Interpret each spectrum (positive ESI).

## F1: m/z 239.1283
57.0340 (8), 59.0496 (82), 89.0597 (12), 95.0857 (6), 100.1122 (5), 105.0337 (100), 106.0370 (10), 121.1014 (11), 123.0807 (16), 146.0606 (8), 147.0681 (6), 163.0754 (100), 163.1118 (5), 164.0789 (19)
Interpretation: Ion C13H19O4+, likely [M+H]+ of C13H18O4; structure open. Confidence 0.94. Eluted at 233 s.
Possible structures for C13H18O4 [M+H]+ (probability): 2-[2-(2-methoxyethoxy)ethoxy]-1-phenylethanone, COCCOCCOCC(=O)c1ccccc1, p=0.14; 1-(2-hydroxypropoxy)propan-2-yl benzoate, CC(O)COCC(C)OC(=O)c1ccccc1, p=0.09; other, p=0.77
Fragment ions: 163.1118: C11H15O+ (loss of C2H4O3); 163.0754: C10H11O2+ (loss of C3H8O2); 123.0807: C8H11O+; 121.1014: C9H13+; 105.0337: C7H5O+; 95.0857: C7H11+; 89.0597: C4H9O2+; 59.0496: C3H7O+; 57.0340: C3H5O+

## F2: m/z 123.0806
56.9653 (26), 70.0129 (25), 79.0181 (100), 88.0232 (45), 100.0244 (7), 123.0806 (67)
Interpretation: Ion C8H11O+, likely [M+H]+ of C8H10O; structure open. Confidence 0.99. Eluted at 201 s.
Fragment ions: 123.0806: C8H11O+ (precursor); 79.0181: C5H3O+ (loss of C3H8)

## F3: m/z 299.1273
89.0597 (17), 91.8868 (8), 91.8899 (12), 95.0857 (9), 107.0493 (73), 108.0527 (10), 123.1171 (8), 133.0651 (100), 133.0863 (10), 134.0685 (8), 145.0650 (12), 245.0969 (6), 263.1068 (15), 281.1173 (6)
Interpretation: Level 3: C18H18O4 | [M+H]+ | Enterolactone or isomer | O=C1OCC(Cc2cccc(O)c2)C1Cc1cccc(O)c1. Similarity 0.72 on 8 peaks. Eluted at 230 s.
Fragment ions: 281.1173: C18H17O3+ (loss of H2O); 263.1068: C18H15O2+ (loss of 2 H2O); 245.0969: C18H13O+ (loss of 3 H2O); 145.0650: C10H9O+; 133.0651: C9H9O+; 107.0493: C7H7O+

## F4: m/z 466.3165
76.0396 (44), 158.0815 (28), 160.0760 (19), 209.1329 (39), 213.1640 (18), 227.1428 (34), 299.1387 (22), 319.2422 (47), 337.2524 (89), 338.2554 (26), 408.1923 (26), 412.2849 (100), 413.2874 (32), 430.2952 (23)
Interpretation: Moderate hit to glycocholic acid, CC(CCC(=O)NCC(=O)O)C1CCC2C3C(O)CC4CC(O)CCC4(C)C3CC(O)C12C; C26H43NO6 as [M+H]+. The formula is firmer than the structure. Eluted at 234 s.
Fragment ions: 430.2952: C26H40NO4+ (loss of 2 H2O); 412.2849: C26H38NO3+ (loss of 3 H2O); 337.2524: C24H33O+; 319.2422: C24H31+; 227.1428: C16H19O+; 213.1640: C16H21+; 209.1329: C16H17+; 158.0815: C7H12NO3+; 76.0396: C2H6NO2+

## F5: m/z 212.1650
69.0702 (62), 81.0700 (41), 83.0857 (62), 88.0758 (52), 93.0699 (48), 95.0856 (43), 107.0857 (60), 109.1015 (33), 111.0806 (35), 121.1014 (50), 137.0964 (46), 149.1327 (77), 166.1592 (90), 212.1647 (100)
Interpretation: Level 3: related to the [M+H-H2O]+ ion of Dodecanedioic acid, O=C(O)CCCCCCCCCCC(=O)O, with +HN -O (-0.9840 Da). 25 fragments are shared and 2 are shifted. That gives C12H22NO2+. The link is tentative. Eluted at 213 s.
Fragment ions: 212.1647: C12H22NO2+ (precursor); 166.1592: C11H20N+ (loss of CH2O2); 149.1327: C11H17+ (loss of CH5NO2); 121.1014: C9H13+ (loss of C3H9NO2); 111.0806: C7H11O+; 109.1015: C8H13+; 107.0857: C8H11+; 95.0856: C7H11+; 93.0699: C7H9+; 88.0758: C4H10NO+; 83.0857: C6H11+; 81.0700: C6H9+; 69.0702: C5H9+

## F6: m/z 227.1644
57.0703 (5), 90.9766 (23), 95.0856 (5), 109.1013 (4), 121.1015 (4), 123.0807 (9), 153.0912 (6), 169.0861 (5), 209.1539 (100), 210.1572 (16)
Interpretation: The ion is C13H23O3+. Confidence 1.00. Eluted at 226 s.
Fragment ions: 209.1539: C13H21O2+ (loss of H2O); 169.0861: C9H13O3+ (loss of C4H10); 153.0912: C9H13O2+ (loss of C4H10O); 123.0807: C8H11O+; 121.1015: C9H13+; 109.1013: C8H13+; 95.0856: C7H11+; 57.0703: C4H9+

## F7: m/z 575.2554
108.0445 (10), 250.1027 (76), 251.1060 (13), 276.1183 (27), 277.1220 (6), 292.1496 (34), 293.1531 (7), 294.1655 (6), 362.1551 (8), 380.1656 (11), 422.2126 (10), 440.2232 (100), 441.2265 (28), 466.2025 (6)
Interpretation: Tentative: para-Hydroxyatorvastatin (C33H35FN2O6, [M+H]+), CC(C)c1c(C(=O)Nc2ccc(O)cc2)c(-c2ccccc2)c(-c2ccc(F)cc2)n1CCC(O)CC(O)CC(=O)O, or a close isomer. Ambiguous: ortho-Hydroxyatorvastatin (CC(C)c1c(C(=O)Nc2ccccc2O)c(-c2ccccc2)c(-c2ccc(F)cc2)n1CCC(O)CC(O)CC(=O)O) fits too. Eluted at 249 s.
Fragment ions: 294.1655: C20H21FN+; 292.1496: C20H19FN+; 276.1183: C19H15FN+; 250.1027: C17H13FN+; 108.0445: C6H6NO+

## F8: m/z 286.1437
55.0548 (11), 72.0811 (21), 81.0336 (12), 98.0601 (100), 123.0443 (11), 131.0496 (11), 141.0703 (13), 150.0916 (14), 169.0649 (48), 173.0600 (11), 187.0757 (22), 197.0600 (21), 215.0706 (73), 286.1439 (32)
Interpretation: The ion is C17H20NO3+. Confidence 1.00. Eluted at 221 s.
Fragment ions: 286.1439: C17H20NO3+ (precursor); 215.0706: C13H11O3+ (loss of C4H9N); 197.0600: C13H9O2+ (loss of C4H11NO); 187.0757: C12H11O2+ (loss of C5H9NO); 173.0600: C11H9O2+; 169.0649: C12H9O+; 150.0916: C9H12NO+; 141.0703: C11H9+; 131.0496: C9H7O+; 123.0443: C7H7O2+; 98.0601: C5H8NO+; 81.0336: C5H5O+; 72.0811: C4H10N+; 55.0548: C4H7+

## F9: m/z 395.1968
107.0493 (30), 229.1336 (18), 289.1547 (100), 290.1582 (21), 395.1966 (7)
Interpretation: Ion C23H27N2O4+, likely [M+H]+ of C23H26N2O4; structure open. Confidence 0.98. Eluted at 246 s.
Fragment ions: 395.1966: C23H27N2O4+ (precursor); 289.1547: C16H21N2O3+; 229.1336: C14H17N2O+; 107.0493: C7H7O+

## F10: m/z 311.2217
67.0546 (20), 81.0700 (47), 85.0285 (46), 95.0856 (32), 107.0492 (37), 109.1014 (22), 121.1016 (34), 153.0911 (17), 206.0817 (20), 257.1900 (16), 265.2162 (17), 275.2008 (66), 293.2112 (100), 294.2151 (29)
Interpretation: The ion is C18H31O4+. Confidence 1.00. Eluted at 226 s.
Fragment ions: 293.2112: C18H29O3+ (loss of H2O); 275.2008: C18H27O2+ (loss of 2 H2O); 265.2162: C17H29O2+ (loss of CH2O2); 257.1900: C18H25O+ (loss of 3 H2O); 153.0911: C9H13O2+; 121.1016: C9H13+; 109.1014: C8H13+; 107.0492: C7H7O+; 95.0856: C7H11+; 85.0285: C4H5O2+; 81.0700: C6H9+; 67.0546: C5H7+

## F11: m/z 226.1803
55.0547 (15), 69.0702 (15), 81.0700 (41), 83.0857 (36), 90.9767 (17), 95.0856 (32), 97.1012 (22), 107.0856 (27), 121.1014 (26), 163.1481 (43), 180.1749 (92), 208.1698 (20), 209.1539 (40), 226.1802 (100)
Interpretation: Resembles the [M+H-H2O]+ spectrum of FA 13:1;O2 (m/z 227.1642); the precursor differs by +HN -O. (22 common, 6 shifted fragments) Ion formula C13H24NO2+. The formula is firmer than the structure. Eluted at 228 s.
Fragment ions: 226.1802: C13H24NO2+ (precursor); 180.1749: C12H22N+ (loss of CH2O2); 163.1481: C12H19+ (loss of CH5NO2); 121.1014: C9H13+; 107.0856: C8H11+; 97.1012: C7H13+; 95.0856: C7H11+; 83.0857: C6H11+; 81.0700: C6H9+; 69.0702: C5H9+; 55.0547: C4H7+

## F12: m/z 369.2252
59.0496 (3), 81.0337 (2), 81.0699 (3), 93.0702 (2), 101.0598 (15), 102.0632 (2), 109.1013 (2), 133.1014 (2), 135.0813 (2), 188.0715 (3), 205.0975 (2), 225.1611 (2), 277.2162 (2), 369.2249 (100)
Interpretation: Ion C18H34NaO6+, likely [M+Na]+ of C18H34O6; structure open. This ion alone may not settle the call. Confidence 0.92. Eluted at 225 s.
Fragment ions: 369.2249: C18H34NaO6+ (precursor); 277.2162: C18H29O2+ (loss of H5NaO4); 135.0813: C9H11O+; 133.1014: C10H13+; 109.1013: C8H13+; 101.0598: C5H9O2+; 93.0702: C7H9+; 81.0699: C6H9+; 81.0337: C5H5O+; 59.0496: C3H7O+

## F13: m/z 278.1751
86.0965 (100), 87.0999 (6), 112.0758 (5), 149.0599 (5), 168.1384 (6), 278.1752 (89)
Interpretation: The ion is C16H24NO3+. Confidence 1.00. Eluted at 219 s.
Fragment ions: 278.1752: C16H24NO3+ (precursor); 168.1384: C10H18NO+; 149.0599: C9H9O2+; 112.0758: C6H10NO+; 86.0965: C5H12N+

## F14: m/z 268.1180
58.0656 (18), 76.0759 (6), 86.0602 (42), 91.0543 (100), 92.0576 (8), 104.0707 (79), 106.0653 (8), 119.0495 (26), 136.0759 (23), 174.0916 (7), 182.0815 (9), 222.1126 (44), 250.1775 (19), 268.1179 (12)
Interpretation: Ion C13H18NO5+, likely [M+H]+ of C13H17NO5; structure open. Confidence 0.94. Eluted at 241 s.
Fragment ions: 268.1179: C13H18NO5+ (precursor); 222.1126: C12H16NO3+ (loss of CH2O2); 182.0815: C9H12NO3+ (loss of C4H6O2); 174.0916: C11H12NO+ (loss of C2H6O4); 136.0759: C8H10NO+; 119.0495: C8H7O+; 106.0653: C7H8N+; 104.0707: C4H10NO2+; 91.0543: C7H7+; 86.0602: C4H8NO+; 76.0759: C3H10NO+; 58.0656: C3H8N+

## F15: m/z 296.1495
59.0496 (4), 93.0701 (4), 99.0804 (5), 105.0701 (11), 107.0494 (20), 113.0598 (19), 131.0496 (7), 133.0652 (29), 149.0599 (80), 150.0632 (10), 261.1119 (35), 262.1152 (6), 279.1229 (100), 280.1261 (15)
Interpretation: Ion C15H22NO5+, likely [M+NH4]+ of C15H18O5; structure open. Confidence 0.97. Eluted at 211 s.
Possible structures for C15H18O5 [M+NH4]+ (probability): CC(CC(=O)CC(C)c1ccc(C(=O)O)cc1)C(=O)O (in silico), p=0.12; other, p=0.88
Fragment ions: 279.1229: C15H19O5+ (loss of NH3); 261.1119: C15H17O4+ (loss of H2O + NH3); 149.0599: C9H9O2+; 133.0652: C9H9O+; 131.0496: C9H7O+; 113.0598: C6H9O2+; 107.0494: C7H7O+; 105.0701: C8H9+; 99.0804: C6H11O+; 93.0701: C7H9+; 59.0496: C3H7O+

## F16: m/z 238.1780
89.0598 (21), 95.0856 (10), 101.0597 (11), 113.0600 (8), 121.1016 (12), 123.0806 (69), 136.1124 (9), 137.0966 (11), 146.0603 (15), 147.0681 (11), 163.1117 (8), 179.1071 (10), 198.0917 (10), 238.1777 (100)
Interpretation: The ion is C12H25NNaO2+. This ion alone may not settle the call. Confidence 0.98. Eluted at 216 s.
Fragment ions: 238.1777: C12H25NNaO2+ (precursor); 137.0966: C9H13O+; 136.1124: C9H14N+; 123.0806: C8H11O+; 121.1016: C9H13+; 113.0600: C6H9O2+; 101.0597: C5H9O2+; 95.0856: C7H11+

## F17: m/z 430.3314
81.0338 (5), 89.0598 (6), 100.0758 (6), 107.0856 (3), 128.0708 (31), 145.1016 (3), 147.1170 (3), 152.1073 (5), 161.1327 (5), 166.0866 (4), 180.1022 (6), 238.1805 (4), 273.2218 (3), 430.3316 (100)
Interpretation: The ion is C27H44NO3+. Confidence 0.92. Eluted at 204 s.
Fragment ions: 430.3316: C27H44NO3+ (precursor); 273.2218: C19H29O+; 238.1805: C14H24NO2+; 180.1022: C10H14NO2+; 166.0866: C9H12NO2+; 161.1327: C12H17+; 152.1073: C9H14NO+; 147.1170: C11H15+; 145.1016: C11H13+; 128.0708: C6H10NO2+; 107.0856: C8H11+; 100.0758: C5H10NO+; 81.0338: C5H5O+

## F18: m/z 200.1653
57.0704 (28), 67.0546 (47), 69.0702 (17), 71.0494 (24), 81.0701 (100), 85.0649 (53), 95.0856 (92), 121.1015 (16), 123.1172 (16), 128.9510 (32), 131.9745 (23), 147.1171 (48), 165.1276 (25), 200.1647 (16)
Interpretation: The ion is C11H22NO2+. Confidence 0.96. Eluted at 210 s.
Fragment ions: 200.1647: C11H22NO2+ (precursor); 165.1276: C11H17O+ (loss of H2O + NH3); 147.1171: C11H15+ (loss of 2 H2O + NH3); 123.1172: C9H15+ (loss of C2H7NO2); 121.1015: C9H13+ (loss of C2H9NO2); 95.0856: C7H11+; 85.0649: C5H9O+; 81.0701: C6H9+; 71.0494: C4H7O+; 69.0702: C5H9+; 67.0546: C5H7+; 57.0704: C4H9+

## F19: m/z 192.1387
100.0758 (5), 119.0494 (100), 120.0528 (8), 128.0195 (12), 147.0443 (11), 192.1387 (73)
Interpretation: The ion is C12H18NO+. Class: Benzene and substituted derivatives. Confidence 1.00. Eluted at 238 s.
Fragment ions: 192.1387: C12H18NO+ (precursor); 119.0494: C8H7O+ (loss of C4H11N); 100.0758: C5H10NO+ (loss of C7H8)

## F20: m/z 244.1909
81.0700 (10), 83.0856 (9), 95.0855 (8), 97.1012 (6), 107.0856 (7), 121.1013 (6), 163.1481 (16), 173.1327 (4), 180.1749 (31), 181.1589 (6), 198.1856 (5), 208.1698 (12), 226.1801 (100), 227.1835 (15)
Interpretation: Ion C13H26NO3+, likely [M+H]+ of C13H25NO3; structure open. Confidence 0.98. Eluted at 228 s.
Possible structures for C13H25NO3 [M+H]+ (probability): 13-amino-13-oxotridecanoic acid, NC(=O)CCCCCCCCCCCC(=O)O (in silico), p=0.21; other, p=0.79
Fragment ions: 226.1801: C13H24NO2+ (loss of H2O); 208.1698: C13H22NO+ (loss of 2 H2O); 198.1856: C12H24NO+ (loss of CH2O2); 181.1589: C12H21O+ (loss of CH5NO2); 180.1749: C12H22N+ (loss of CH2O2 + H2O); 173.1327: C13H17+ (loss of H9NO3); 163.1481: C12H19+ (loss of CH7NO3); 121.1013: C9H13+; 107.0856: C8H11+; 97.1012: C7H13+; 95.0855: C7H11+; 83.0856: C6H11+; 81.0700: C6H9+

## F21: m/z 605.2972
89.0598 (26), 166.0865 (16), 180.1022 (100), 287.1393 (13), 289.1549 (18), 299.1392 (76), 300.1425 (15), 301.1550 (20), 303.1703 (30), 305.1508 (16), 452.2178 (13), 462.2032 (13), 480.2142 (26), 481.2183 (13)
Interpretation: Ion C33H41N4O7+, likely [M+H]+ of C33H40N4O7; structure open. Confidence 0.92. Eluted at 227 s.
Fragment ions: 480.2142: C26H30N3O6+; 462.2032: C26H28N3O5+; 452.2178: C25H30N3O5+; 305.1508: C16H21N2O4+; 303.1703: C17H23N2O3+; 301.1550: C17H21N2O3+; 299.1392: C17H19N2O3+; 289.1549: C16H21N2O3+; 287.1393: C16H19N2O3+; 180.1022: C10H14NO2+; 166.0865: C9H12NO2+

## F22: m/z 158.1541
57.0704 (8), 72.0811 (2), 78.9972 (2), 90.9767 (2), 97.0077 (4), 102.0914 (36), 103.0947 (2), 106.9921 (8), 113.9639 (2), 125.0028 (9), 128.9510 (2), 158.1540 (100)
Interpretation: The ion is C9H20NO+. Confidence 1.00. Eluted at 245 s.
Fragment ions: 158.1540: C9H20NO+ (precursor); 102.0914: C5H12NO+ (loss of C4H8); 72.0811: C4H10N+ (loss of C5H10O); 57.0704: C4H9+

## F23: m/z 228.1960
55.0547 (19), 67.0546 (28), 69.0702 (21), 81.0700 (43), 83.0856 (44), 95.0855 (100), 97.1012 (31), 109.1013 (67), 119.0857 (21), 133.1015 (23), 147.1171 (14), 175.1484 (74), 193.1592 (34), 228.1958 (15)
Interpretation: The ion is C13H26NO2+. Class: Fatty Acyls. Confidence 1.00. Eluted at 247 s.
Fragment ions: 228.1958: C13H26NO2+ (precursor); 193.1592: C13H21O+ (loss of H2O + NH3); 175.1484: C13H19+ (loss of 2 H2O + NH3); 147.1171: C11H15+ (loss of C2H11NO2); 133.1015: C10H13+ (loss of C3H13NO2); 119.0857: C9H11+; 109.1013: C8H13+; 97.1012: C7H13+; 95.0855: C7H11+; 83.0856: C6H11+; 81.0700: C6H9+; 69.0702: C5H9+; 67.0546: C5H7+; 55.0547: C4H7+

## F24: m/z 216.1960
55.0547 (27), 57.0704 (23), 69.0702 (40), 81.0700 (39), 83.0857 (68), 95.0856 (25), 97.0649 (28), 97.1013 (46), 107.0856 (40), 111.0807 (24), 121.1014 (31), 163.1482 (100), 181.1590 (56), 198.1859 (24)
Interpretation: The ion is C12H26NO2+. Confidence 1.00. Eluted at 216 s.
Fragment ions: 198.1859: C12H24NO+ (loss of H2O); 181.1590: C12H21O+ (loss of H2O + NH3); 163.1482: C12H19+ (loss of 2 H2O + NH3); 121.1014: C9H13+ (loss of C3H13NO2); 111.0807: C7H11O+; 107.0856: C8H11+; 97.1013: C7H13+; 97.0649: C6H9O+; 95.0856: C7H11+; 83.0857: C6H11+; 81.0700: C6H9+; 69.0702: C5H9+; 57.0704: C4H9+; 55.0547: C4H7+

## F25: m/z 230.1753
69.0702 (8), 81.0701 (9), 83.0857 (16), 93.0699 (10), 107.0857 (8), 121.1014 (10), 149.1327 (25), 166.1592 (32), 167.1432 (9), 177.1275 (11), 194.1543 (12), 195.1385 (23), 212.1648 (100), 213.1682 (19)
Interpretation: Ion C12H24NO3+, likely [M+H]+ of C12H23NO3; structure open. Confidence 0.96. Eluted at 213 s.
Possible structures for C12H23NO3 [M+H]+ (probability): 12-amino-12-oxododecanoic acid, NC(=O)CCCCCCCCCCC(=O)O (in silico), p=0.21; other, p=0.79
Fragment ions: 212.1648: C12H22NO2+ (loss of H2O); 195.1385: C12H19O2+ (loss of H2O + NH3); 194.1543: C12H20NO+ (loss of 2 H2O); 177.1275: C12H17O+ (loss of 2 H2O + NH3); 167.1432: C11H19O+ (loss of CH5NO2); 166.1592: C11H20N+ (loss of CH2O2 + H2O); 149.1327: C11H17+ (loss of CH7NO3); 121.1014: C9H13+; 107.0857: C8H11+; 93.0699: C7H9+; 83.0857: C6H11+; 81.0701: C6H9+; 69.0702: C5H9+

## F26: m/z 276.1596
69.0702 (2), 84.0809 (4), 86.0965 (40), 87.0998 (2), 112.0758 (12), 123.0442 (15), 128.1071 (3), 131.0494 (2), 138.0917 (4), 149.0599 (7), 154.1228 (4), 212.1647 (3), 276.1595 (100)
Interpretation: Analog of Piperanine (O=C(C=CCCc1ccc2c(c1)OCO2)N1CCCCC1); mass difference -12.0000, -C. 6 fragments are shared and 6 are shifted. That gives C16H21NO3 ([M+H]+). The formula is firmer than the structure. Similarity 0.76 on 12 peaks. Eluted at 214 s.
Fragment ions: 276.1595: C16H22NO3+ (precursor); 154.1228: C9H16NO+; 149.0599: C9H9O2+; 138.0917: C8H12NO+; 131.0494: C9H7O+; 128.1071: C7H14NO+; 123.0442: C7H7O2+; 112.0758: C6H10NO+; 86.0965: C5H12N+; 84.0809: C5H10N+; 69.0702: C5H9+

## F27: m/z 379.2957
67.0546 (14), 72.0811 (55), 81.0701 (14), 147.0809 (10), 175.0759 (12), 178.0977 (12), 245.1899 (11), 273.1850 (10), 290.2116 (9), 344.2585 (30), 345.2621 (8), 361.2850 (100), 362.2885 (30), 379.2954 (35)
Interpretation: Ion C22H39N2O3+, likely [M+H]+ of C22H38N2O3; structure open. Confidence 0.88. Eluted at 234 s.
Fragment ions: 379.2954: C22H39N2O3+ (precursor); 361.2850: C22H37N2O2+ (loss of H2O); 344.2585: C22H34NO2+ (loss of H2O + NH3); 290.2116: C18H28NO2+ (loss of C4H11NO); 245.1899: C17H25O+; 175.0759: C11H11O2+; 147.0809: C10H11O+; 81.0701: C6H9+; 72.0811: C4H10N+; 67.0546: C5H7+

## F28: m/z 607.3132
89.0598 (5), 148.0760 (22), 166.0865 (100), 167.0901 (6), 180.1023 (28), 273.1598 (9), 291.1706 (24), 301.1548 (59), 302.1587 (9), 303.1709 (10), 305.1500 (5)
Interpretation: The ion is C33H43N4O7+. Confidence 0.97. Eluted at 238 s.
Fragment ions: 305.1500: C16H21N2O4+; 303.1709: C17H23N2O3+; 301.1548: C17H21N2O3+; 291.1706: C16H23N2O3+; 273.1598: C16H21N2O2+; 180.1023: C10H14NO2+; 166.0865: C9H12NO2+; 148.0760: C9H10NO+

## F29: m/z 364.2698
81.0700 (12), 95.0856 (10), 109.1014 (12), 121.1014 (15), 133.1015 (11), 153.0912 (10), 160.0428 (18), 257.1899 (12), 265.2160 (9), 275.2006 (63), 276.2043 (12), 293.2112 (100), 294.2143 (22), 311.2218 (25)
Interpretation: Ion C18H38NO6+, likely [M+NH4]+ of C18H34O6; structure open. Confidence 0.96. Eluted at 227 s.
Possible structures for C18H34O6 [M+NH4]+ (probability): Phloionic acid, O=C(O)CCCCCCCC(O)C(O)CCCCCCCC(=O)O, p=0.46; other, p=0.54
Fragment ions: 311.2218: C18H31O4+ (loss of 2 H2O + NH3); 293.2112: C18H29O3+ (loss of H9NO3); 275.2006: C18H27O2+ (loss of H11NO4); 265.2160: C17H29O2+ (loss of CH9NO4); 153.0912: C9H13O2+; 133.1015: C10H13+; 121.1014: C9H13+; 109.1014: C8H13+; 95.0856: C7H11+; 81.0700: C6H9+

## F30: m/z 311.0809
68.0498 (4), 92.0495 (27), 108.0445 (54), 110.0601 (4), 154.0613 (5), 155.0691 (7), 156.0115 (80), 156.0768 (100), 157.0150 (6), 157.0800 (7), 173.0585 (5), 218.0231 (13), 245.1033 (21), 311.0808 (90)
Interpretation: Level 2: Sulfadimethoxine | C12H14N4O4S | [M+H]+ | COc1cc(NS(=O)(=O)c2ccc(N)cc2)nc(OC)n1 The isomer Sulfadoxine (COc1ncnc(NS(=O)(=O)c2ccc(N)cc2)c1OC) fits about as well. Eluted at 203 s.
Fragment ions: 311.0808: C12H15N4O4S+ (precursor); 245.1033: C12H13N4O2+ (loss of H2O2S); 218.0231: C6H8N3O4S+ (loss of C6H7N); 156.0768: C6H10N3O2+; 156.0115: C6H6NO2S+; 154.0613: C6H8N3O2+; 110.0601: C6H8NO+; 108.0445: C6H6NO+; 92.0495: C6H6N+; 68.0498: C4H6N+
